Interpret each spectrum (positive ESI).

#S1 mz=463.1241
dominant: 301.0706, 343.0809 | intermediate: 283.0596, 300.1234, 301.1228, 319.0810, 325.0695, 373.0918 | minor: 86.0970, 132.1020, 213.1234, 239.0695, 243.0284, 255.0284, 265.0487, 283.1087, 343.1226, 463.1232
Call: Ion formula C22H23O11+; adduct and structure open. Confidence 0.98. Retention 116 s.
Peak assignments: 463.1232 = C22H23O11+ (precursor); 373.0918 = C19H17O8+ (C3H6O3 lost); 343.0809 = C18H15O7+; 325.0695 = C18H13O6+; 319.0810 = C16H15O7+; 301.0706 = C16H13O6+; 283.0596 = C16H11O5+; 265.0487 = C16H9O4+; 243.0284 = C13H7O5+

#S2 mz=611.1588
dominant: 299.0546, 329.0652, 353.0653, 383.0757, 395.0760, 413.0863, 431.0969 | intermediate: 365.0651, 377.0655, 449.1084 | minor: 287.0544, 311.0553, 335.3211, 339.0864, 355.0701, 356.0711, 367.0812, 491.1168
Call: Ion formula C27H31O16+; adduct and structure open. Class: Flavonoids. Confidence 1.00. Retention 224 s.
Peak assignments: 449.1084 = C21H21O11+; 431.0969 = C21H19O10+; 413.0863 = C21H17O9+; 383.0757 = C20H15O8+; 367.0812 = C20H15O7+; 353.0653 = C19H13O7+; 339.0864 = C19H15O6+; 329.0652 = C17H13O7+; 299.0546 = C16H11O6+; 287.0544 = C15H11O6+

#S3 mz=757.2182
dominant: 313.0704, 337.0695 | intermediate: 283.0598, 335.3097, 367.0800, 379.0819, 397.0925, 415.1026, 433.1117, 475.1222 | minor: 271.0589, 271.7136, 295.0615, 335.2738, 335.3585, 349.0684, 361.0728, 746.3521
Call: Ion formula C33H41O20+; adduct and structure open. Class: Flavonoids. Confidence 1.00. Retention 233 s.
Peak assignments: 475.1222 = C23H23O11+; 433.1117 = C21H21O10+; 415.1026 = C21H19O9+; 397.0925 = C21H17O8+; 379.0819 = C21H15O7+; 367.0800 = C20H15O7+; 361.0728 = C21H13O6+; 337.0695 = C19H13O6+; 313.0704 = C17H13O6+; 295.0615 = C17H11O5+; 283.0598 = C16H11O5+

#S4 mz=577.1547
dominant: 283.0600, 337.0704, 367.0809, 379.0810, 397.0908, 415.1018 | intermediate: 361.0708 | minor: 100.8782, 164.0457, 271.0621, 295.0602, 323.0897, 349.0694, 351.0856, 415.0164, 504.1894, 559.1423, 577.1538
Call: Ion formula C27H29O14+; adduct and structure open. Class: Flavonoids. Confidence 1.00. Retention 241 s.
Peak assignments: 577.1538 = C27H29O14+ (precursor); 415.1018 = C21H19O9+; 397.0908 = C21H17O8+; 379.0810 = C21H15O7+; 367.0809 = C20H15O7+; 351.0856 = C20H15O6+; 349.0694 = C20H13O6+; 337.0704 = C19H13O6+; 283.0600 = C16H11O5+

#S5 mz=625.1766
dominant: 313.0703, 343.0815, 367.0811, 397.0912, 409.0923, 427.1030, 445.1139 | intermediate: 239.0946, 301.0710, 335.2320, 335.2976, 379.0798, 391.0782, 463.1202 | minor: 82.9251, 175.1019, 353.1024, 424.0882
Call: Ion formula C28H33O16+; adduct and structure open. Class: Flavonoids. Confidence 1.00. Retention 244 s.
Peak assignments: 445.1139 = C22H21O10+; 427.1030 = C22H19O9+; 397.0912 = C21H17O8+; 367.0811 = C20H15O7+; 353.1024 = C20H17O6+; 343.0815 = C18H15O7+; 313.0703 = C17H13O6+; 301.0710 = C16H13O6+

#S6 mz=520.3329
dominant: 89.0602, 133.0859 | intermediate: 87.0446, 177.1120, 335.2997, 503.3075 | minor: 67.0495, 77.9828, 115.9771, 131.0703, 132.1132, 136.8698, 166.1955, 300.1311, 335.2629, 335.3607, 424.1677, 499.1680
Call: [M+NH4]+ of C22H46O12. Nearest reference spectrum undecaethylene glycol, OCCOCCOCCOCCOCCOCCOCCOCCOCCOCCOCCO; the fit is partial, so an isomer is as likely. Class: Organooxygen compounds. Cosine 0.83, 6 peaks. Retention 247 s.
Peak assignments: 503.3075 = C22H47O12+ (NH3 lost); 177.1120 = C8H17O4+; 133.0859 = C6H13O3+; 131.0703 = C6H11O3+; 89.0602 = C4H9O2+; 87.0446 = C4H7O2+

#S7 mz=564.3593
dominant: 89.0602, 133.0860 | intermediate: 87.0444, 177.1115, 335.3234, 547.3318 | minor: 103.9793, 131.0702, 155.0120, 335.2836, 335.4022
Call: [M+NH4]+ of C24H50O13. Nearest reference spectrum dodecaethylene glycol, OCCOCCOCCOCCOCCOCCOCCOCCOCCOCCOCCOCCO; the fit is partial, so an isomer is as likely. Class: Organooxygen compounds. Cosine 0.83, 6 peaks. Retention 253 s.
Peak assignments: 547.3318 = C24H51O13+ (NH3 lost); 177.1115 = C8H17O4+; 133.0860 = C6H13O3+; 131.0702 = C6H11O3+; 89.0602 = C4H9O2+; 87.0444 = C4H7O2+

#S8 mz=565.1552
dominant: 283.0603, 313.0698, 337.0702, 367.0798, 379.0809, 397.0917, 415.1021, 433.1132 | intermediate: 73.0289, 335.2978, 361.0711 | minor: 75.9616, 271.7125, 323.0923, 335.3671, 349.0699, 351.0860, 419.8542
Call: Ion C26H29O14+, likely [M+H]+ of C26H28O14; structure open. Confidence 0.96. Retention 254 s.
Peak assignments: 433.1132 = C21H21O10+; 415.1021 = C21H19O9+; 397.0917 = C21H17O8+; 367.0798 = C20H15O7+; 351.0860 = C20H15O6+; 337.0702 = C19H13O6+; 323.0923 = C19H15O5+; 313.0698 = C17H13O6+; 283.0603 = C16H11O5+; 73.0289 = C3H5O2+
Ranked candidates for C26H28O14 [M+H]+: 34% O=c1cc(-c2ccc(O)cc2)oc2c(C3OC(CO)C(O)C(O)C3OC3OCC(O)C(O)C3O)c(O)cc(O)c12; 13% Isovitexin 2''-O-arabinoside, O=c1cc(-c2ccc(O)cc2)oc2cc(O)c(C3OC(CO)C(O)C(O)C3OC3OCC(O)C(O)C3O)c(O)c12; 53% none of these

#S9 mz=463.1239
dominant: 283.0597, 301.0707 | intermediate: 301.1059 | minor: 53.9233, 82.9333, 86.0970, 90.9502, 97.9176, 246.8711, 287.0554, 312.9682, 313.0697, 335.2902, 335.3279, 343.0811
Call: Ion formula C22H23O11+; adduct and structure open. Confidence 0.98. Retention 271 s.
Peak assignments: 343.0811 = C18H15O7+; 301.1059 = C17H17O5+; 301.0707 = C16H13O6+; 283.0597 = C16H11O5+

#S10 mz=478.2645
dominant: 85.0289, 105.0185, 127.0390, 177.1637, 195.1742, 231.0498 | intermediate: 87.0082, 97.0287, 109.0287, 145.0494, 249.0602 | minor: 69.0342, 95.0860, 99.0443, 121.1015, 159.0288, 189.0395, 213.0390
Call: Ion C22H40NO10+, likely [M+NH4]+ of C22H36O10; structure open. Confidence 0.96. Retention 317 s.
Peak assignments: 249.0602 = C9H13O8+; 231.0498 = C9H11O7+; 213.0390 = C9H9O6+; 195.1742 = C13H23O+; 177.1637 = C13H21+; 159.0288 = C6H7O5+; 145.0494 = C6H9O4+; 127.0390 = C6H7O3+; 121.1015 = C9H13+; 109.0287 = C6H5O2+; 105.0185 = C3H5O4+; 99.0443 = C5H7O2+; 97.0287 = C5H5O2+; 87.0082 = C3H3O3+; 85.0289 = C4H5O2+; 69.0342 = C4H5O+

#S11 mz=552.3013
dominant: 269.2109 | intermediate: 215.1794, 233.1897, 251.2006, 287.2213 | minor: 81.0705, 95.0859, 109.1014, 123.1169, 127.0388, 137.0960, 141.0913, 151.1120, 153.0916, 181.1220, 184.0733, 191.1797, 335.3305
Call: Ion C25H46NO12+, likely [M+NH4]+ of C25H42O12; structure open. Confidence 0.97. Retention 329 s.
Peak assignments: 287.2213 = C16H31O4+; 269.2109 = C16H29O3+; 251.2006 = C16H27O2+; 233.1897 = C16H25O+; 215.1794 = C16H23+; 151.1120 = C10H15O+; 109.1014 = C8H13+; 95.0859 = C7H11+

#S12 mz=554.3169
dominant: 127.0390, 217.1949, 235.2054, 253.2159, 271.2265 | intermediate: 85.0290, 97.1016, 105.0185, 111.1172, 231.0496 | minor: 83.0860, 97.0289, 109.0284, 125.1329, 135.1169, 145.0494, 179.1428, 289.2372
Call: Ion C25H48NO12+, likely [M+NH4]+ of C25H44O12; structure open. Confidence 0.99. Retention 351 s.
Peak assignments: 289.2372 = C16H33O4+; 271.2265 = C16H31O3+; 253.2159 = C16H29O2+; 235.2054 = C16H27O+; 231.0496 = C9H11O7+; 217.1949 = C16H25+; 179.1428 = C12H19O+; 145.0494 = C6H9O4+; 135.1169 = C10H15+; 127.0390 = C6H7O3+; 125.1329 = C9H17+; 111.1172 = C8H15+; 109.0284 = C6H5O2+; 105.0185 = C3H5O4+; 97.1016 = C7H13+; 97.0289 = C5H5O2+; 85.0290 = C4H5O2+; 83.0860 = C6H11+

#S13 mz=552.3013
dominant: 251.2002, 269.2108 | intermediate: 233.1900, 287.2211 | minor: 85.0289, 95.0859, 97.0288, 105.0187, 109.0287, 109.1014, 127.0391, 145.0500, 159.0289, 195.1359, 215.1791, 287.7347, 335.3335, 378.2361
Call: Ion C25H46NO12+, likely [M+NH4]+ of C25H42O12; structure open. Confidence 0.98. Retention 360 s.
Peak assignments: 287.2211 = C16H31O4+; 269.2108 = C16H29O3+; 251.2002 = C16H27O2+; 233.1900 = C16H25O+; 127.0391 = C6H7O3+; 95.0859 = C7H11+; 85.0289 = C4H5O2+

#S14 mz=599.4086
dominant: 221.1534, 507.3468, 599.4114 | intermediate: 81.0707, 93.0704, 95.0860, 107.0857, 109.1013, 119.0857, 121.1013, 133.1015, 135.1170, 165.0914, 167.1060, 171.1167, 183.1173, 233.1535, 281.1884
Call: Ion formula C40H55O4+; adduct and structure open. Class: Prenol lipids. Confidence 0.99. Retention 440 s.
Peak assignments: 599.4114 = C40H55O4+ (precursor); 507.3468 = C33H47O4+ (C7H8 lost); 233.1535 = C15H21O2+; 221.1534 = C14H21O2+; 183.1173 = C14H15+; 171.1167 = C13H15+; 167.1060 = C10H15O2+; 165.0914 = C10H13O2+; 135.1170 = C10H15+; 133.1015 = C10H13+; 121.1013 = C9H13+; 119.0857 = C9H11+; 109.1013 = C8H13+; 107.0857 = C8H11+; 95.0860 = C7H11+; 93.0704 = C7H9+; 81.0707 = C6H9+

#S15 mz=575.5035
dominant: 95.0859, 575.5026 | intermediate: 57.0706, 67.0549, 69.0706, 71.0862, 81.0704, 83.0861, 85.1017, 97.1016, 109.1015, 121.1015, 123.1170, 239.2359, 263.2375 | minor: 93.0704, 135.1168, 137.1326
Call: Ion C37H67O4+, likely [M+H-H2O]+ of C37H68O5; structure open. Class: Glycerolipids. Confidence 0.95. Retention 509 s.
Peak assignments: 575.5026 = C37H67O4+ (precursor); 263.2375 = C18H31O+; 137.1326 = C10H17+; 135.1168 = C10H15+; 123.1170 = C9H15+; 121.1015 = C9H13+; 109.1015 = C8H13+; 97.1016 = C7H13+; 95.0859 = C7H11+; 93.0704 = C7H9+; 85.1017 = C6H13+; 83.0861 = C6H11+; 81.0704 = C6H9+; 71.0862 = C5H11+; 69.0706 = C5H9+; 67.0549 = C5H7+; 57.0706 = C4H9+

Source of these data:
Source: Aloe vera
Acquired on: Orbitrap Fusion
Setting: botanical garden, adult live plants
Material: flower
Data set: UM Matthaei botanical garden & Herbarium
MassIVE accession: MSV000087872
